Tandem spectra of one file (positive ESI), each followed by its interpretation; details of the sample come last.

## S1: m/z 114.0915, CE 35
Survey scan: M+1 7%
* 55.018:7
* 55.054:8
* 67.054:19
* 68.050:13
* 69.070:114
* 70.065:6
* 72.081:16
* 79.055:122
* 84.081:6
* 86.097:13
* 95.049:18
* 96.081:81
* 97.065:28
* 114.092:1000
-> Ion formula C6H12NO+; adduct and structure open. Retention 0.1 min.
Peak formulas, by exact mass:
55.018 C3H3O+ (C3H9N lost)
55.054 C4H7+ (C2H5NO lost)
67.054 C5H7+ (CH5NO lost)
68.050 C4H6N+ (C2H6O lost)
69.070 C5H9+ (CH3NO lost)
70.065 C4H8N+ (C2H4O lost)
72.081 C4H10N+ (C2H2O lost)
79.055 C6H7+ (H2O + NH3 lost)
84.081 C5H10N+ (CH2O lost)
86.097 C5H12N+ (CO lost)
96.081 C6H10N+ (H2O lost)
97.065 C6H9O+ (NH3 lost)
114.092 precursor

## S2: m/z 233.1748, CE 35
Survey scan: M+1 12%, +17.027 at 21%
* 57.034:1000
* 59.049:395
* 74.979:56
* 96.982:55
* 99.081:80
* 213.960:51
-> Ion formula C12H25O4+; adduct and structure open. Retention 0.1 min.
Candidates, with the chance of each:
5% C=CCOCC(C)OCC(C)OCC(C)O as [M+H]+
5% Tetrapropylene glycol, CC(O)COC(C)COC(C)COC(C)CO as [M+H-H2O]+
90% none of these
Peak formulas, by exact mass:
57.034 C3H5O+ (C9H20O3 lost)
59.049 C3H7O+ (C9H18O3 lost)
99.081 C6H11O+ (C6H14O3 lost)

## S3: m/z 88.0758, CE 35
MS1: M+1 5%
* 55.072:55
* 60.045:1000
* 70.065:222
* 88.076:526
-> Ion formula C4H10NO+; adduct and structure open. Retention 0.3 min.
Candidates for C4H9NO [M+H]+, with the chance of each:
15% N-ethylacetamide, CCNC(C)=O
5% Butyramide, CCCC(N)=O
80% none of these
Peak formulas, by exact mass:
60.045 C2H6NO+ (C2H4 lost)
70.065 C4H8N+ (H2O lost)
88.076 precursor

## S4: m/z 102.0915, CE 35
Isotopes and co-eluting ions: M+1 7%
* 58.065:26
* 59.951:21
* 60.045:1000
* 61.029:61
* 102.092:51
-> Ion formula C5H12NO+; adduct and structure open. Retention 0.3 min.
Peak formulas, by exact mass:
60.045 C2H6NO+ (C3H6 lost)
102.092 precursor

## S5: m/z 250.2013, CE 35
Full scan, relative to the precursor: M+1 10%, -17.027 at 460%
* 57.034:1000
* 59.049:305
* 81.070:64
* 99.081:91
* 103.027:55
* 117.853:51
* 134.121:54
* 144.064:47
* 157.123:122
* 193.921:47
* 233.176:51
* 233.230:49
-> Tentative composition C12H28NO4+. Retention 0.4 min.
Candidates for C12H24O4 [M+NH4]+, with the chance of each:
31% C=CCOCC(C)OCC(C)OCC(C)O
5% 2-[2-(2-prop-2-enoxypropoxy)propoxy]propan-1-ol, C=CCOC(C)COC(C)COC(C)CO
64% none of these
Peak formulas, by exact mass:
57.034 C3H5O+ (C9H23NO3 lost)
59.049 C3H7O+ (C9H21NO3 lost)
81.070 C6H9+ (C6H19NO4 lost)
99.081 C6H11O+ (C6H17NO3 lost)
157.123 C9H17O2+ (C3H11NO2 lost)
233.176 C12H25O4+ (NH3 lost)

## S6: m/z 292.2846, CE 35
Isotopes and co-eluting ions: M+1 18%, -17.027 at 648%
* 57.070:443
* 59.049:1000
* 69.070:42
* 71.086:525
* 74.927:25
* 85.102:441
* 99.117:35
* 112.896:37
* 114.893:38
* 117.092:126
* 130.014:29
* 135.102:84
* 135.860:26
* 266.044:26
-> C16H38NO3+; most likely C16H34O3 as [M+NH4]+. No structure assigned. Retention 0.5 min.
Peak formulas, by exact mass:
57.070 C4H9+
59.049 C3H7O+
69.070 C5H9+
71.086 C5H11+
85.102 C6H13+
117.092 C6H13O2+ (C10H25NO lost)
135.102 C6H15O3+ (C10H23N lost)

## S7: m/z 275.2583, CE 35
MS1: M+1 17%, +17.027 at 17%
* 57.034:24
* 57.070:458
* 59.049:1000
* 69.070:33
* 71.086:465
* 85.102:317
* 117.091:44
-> C16H35O3+; most likely C16H34O3 as [M+H]+. No structure assigned. Retention 0.6 min.
Candidates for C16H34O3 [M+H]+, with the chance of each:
11% 1-(1-decoxypropan-2-yloxy)propan-2-ol, CCCCCCCCCCOCC(C)OCC(C)O
8% CC(C)CCCC(C)CCOCC(C)OCC(C)O (in silico)
81% none of these
Peak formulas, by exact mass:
57.070 C4H9+
59.049 C3H7O+
71.086 C5H11+
85.102 C6H13+ (C10H22O3 lost)
117.091 C6H13O2+ (C10H22O lost)

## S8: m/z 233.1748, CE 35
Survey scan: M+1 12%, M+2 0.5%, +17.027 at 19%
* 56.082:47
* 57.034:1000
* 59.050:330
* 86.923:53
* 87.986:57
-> Ion formula C12H25O4+; adduct and structure open. Retention 0.6 min.
Candidates, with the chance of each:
6% CC=COC(C)COCC(C)OCC(C)O as [M+H]+ (in silico)
5% CC=COCC(C)OCC(C)OCC(C)O as [M+H]+
4% Tetrapropylene glycol, CC(O)COC(C)COC(C)COC(C)CO as [M+H-H2O]+
85% none of these
Peak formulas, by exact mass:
57.034 C3H5O+ (C9H20O3 lost)
59.050 C3H7O+ (C9H18O3 lost)

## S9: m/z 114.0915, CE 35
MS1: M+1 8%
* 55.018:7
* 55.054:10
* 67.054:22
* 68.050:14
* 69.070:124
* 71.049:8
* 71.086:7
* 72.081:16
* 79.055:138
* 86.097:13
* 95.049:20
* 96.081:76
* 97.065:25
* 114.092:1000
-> Ion formula C6H12NO+; adduct and structure open. Retention 0.6 min.
Peak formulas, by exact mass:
55.018 C3H3O+ (C3H9N lost)
55.054 C4H7+ (C2H5NO lost)
67.054 C5H7+ (CH5NO lost)
68.050 C4H6N+ (C2H6O lost)
69.070 C5H9+ (CH3NO lost)
71.049 C4H7O+ (C2H5N lost)
71.086 C5H11+ (HNCO lost)
72.081 C4H10N+ (C2H2O lost)
79.055 C6H7+ (H2O + NH3 lost)
86.097 C5H12N+ (CO lost)
96.081 C6H10N+ (H2O lost)
97.065 C6H9O+ (NH3 lost)
114.092 precursor

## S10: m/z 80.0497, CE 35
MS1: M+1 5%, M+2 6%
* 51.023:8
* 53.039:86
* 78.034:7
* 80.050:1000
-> Ion formula C5H6N+; adduct and structure open. Retention 0.6 min.
Peak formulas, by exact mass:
51.023 C4H3+ (CH3N lost)
53.039 C4H5+ (HCN lost)
80.050 precursor

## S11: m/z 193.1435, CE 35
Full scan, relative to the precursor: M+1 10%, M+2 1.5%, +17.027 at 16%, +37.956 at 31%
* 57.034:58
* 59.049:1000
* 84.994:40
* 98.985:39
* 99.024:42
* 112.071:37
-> Ion formula C9H21O4+; adduct and structure open. Retention 0.7 min.
Candidates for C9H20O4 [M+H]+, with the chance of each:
26% 2-[2-(2-hydroxypropoxy)propoxy]propan-1-ol, CC(O)COC(C)COC(C)CO
4% CC(CO)OCCCOCCCO (in silico)
3% CCOCCC(OCC)OCCO (in silico)
67% none of these
Peak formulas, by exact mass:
57.034 C3H5O+ (C6H16O3 lost)
59.049 C3H7O+ (C6H14O3 lost)

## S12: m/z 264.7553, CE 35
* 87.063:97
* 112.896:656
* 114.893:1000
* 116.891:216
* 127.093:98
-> Unassigned. Retention 0.7 min.

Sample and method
Species: Vibrio cholerae
Acquired on: Thermo Fusion Orbitrap
Genotype: wild type
Strain: N16961 background
Material: bacterial cells
Method: hilic pos
Sample: sample source: Bacterial origin
Dataset: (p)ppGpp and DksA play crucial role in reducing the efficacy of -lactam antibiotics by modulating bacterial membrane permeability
